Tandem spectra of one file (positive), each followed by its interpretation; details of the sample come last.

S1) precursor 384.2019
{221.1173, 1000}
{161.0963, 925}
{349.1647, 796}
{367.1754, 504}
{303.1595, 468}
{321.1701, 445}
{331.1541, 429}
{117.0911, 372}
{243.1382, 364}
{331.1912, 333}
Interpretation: C19H30NO7+; most likely C19H26O7 as [M+NH4]+. No structure assigned. (p = 0.99). Observed at 396 s.
Peaks:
367.1754 C19H27O7+ (NH3 lost)
349.1647 C19H25O6+ (H2O + NH3 lost)
331.1541 C19H23O5+ (2 H2O + NH3 lost)
321.1701 C18H25O5+ (CH5NO2 lost)
303.1595 C18H23O4+ (CH7NO3 lost)
243.1382 C16H19O2+ (C3H11NO5 lost)
221.1173 C13H17O3+ (C6H13NO4 lost)
161.0963 C11H13O+
117.0911 C6H13O2+

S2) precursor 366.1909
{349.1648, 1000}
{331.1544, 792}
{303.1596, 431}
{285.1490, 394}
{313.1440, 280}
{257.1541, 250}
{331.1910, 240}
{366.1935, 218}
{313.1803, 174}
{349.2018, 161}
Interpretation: C19H28NO6+; most likely C19H24O6 as [M+NH4]+. No structure assigned. (p = 0.97). Observed at 398 s.
Peaks:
366.1935 C19H28NO6+ (precursor)
349.1648 C19H25O6+ (NH3 lost)
331.1544 C19H23O5+ (H2O + NH3 lost)
313.1440 C19H21O4+ (2 H2O + NH3 lost)
303.1596 C18H23O4+ (CH5NO2 lost)
285.1490 C18H21O3+ (CH7NO3 lost)
257.1541 C17H21O2+ (C2H7NO4 lost)

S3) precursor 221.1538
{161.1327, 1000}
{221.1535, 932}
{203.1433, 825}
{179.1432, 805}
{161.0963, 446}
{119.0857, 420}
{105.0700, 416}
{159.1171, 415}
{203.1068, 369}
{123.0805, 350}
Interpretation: Composition C14H21O2+; not identified further. (p = 0.99). Observed at 398 s.
Peaks:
221.1535 C14H21O2+ (precursor)
203.1433 C14H19O+ (H2O lost)
179.1432 C12H19O+ (C2H2O lost)
161.1327 C12H17+ (C2H4O2 lost)
161.0963 C11H13O+ (C3H8O lost)
159.1171 C12H15+ (C2H6O2 lost)
123.0805 C8H11O+ (C6H10O lost)
119.0857 C9H11+ (C5H10O2 lost)
105.0700 C8H9+ (C6H12O2 lost)

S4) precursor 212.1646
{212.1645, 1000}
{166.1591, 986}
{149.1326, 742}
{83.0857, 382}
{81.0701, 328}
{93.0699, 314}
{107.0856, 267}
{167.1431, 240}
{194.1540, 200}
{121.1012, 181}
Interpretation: Composition C12H22NO2+; not identified further. (p = 1.00). Observed at 399 s.
Peaks:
212.1645 C12H22NO2+ (precursor)
194.1540 C12H20NO+ (H2O lost)
167.1431 C11H19O+ (CH3NO lost)
166.1591 C11H20N+ (CH2O2 lost)
149.1326 C11H17+ (CH5NO2 lost)
121.1012 C9H13+ (C3H9NO2 lost)
107.0856 C8H11+ (C4H11NO2 lost)
93.0699 C7H9+ (C5H13NO2 lost)
83.0857 C6H11+ (C6H11NO2 lost)
81.0701 C6H9+ (C6H13NO2 lost)

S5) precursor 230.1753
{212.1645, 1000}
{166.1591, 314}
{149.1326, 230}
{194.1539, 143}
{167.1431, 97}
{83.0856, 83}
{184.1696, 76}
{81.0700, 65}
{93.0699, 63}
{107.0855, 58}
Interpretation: C12H24NO3+; most likely C12H23NO3 as [M+H]+. No structure assigned. Class: Fatty Acyls. (p = 0.98). Observed at 399 s.
Peaks:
212.1645 C12H22NO2+ (H2O lost)
194.1539 C12H20NO+ (2 H2O lost)
184.1696 C11H22NO+ (CH2O2 lost)
167.1431 C11H19O+ (CH5NO2 lost)
166.1591 C11H20N+ (CH2O2 + H2O lost)
149.1326 C11H17+ (CH7NO3 lost)
107.0855 C8H11+ (C4H13NO3 lost)
93.0699 C7H9+ (C5H15NO3 lost)
83.0856 C6H11+ (C6H13NO3 lost)
81.0700 C6H9+ (C6H15NO3 lost)
Structure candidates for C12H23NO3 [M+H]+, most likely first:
12-amino-12-oxododecanoic acid, NC(=O)CCCCCCCCCCC(=O)O (in silico), p=21%
none of these, p=79%

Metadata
Source given for the study: environmental samples
Acquired on: Q Exactive
Study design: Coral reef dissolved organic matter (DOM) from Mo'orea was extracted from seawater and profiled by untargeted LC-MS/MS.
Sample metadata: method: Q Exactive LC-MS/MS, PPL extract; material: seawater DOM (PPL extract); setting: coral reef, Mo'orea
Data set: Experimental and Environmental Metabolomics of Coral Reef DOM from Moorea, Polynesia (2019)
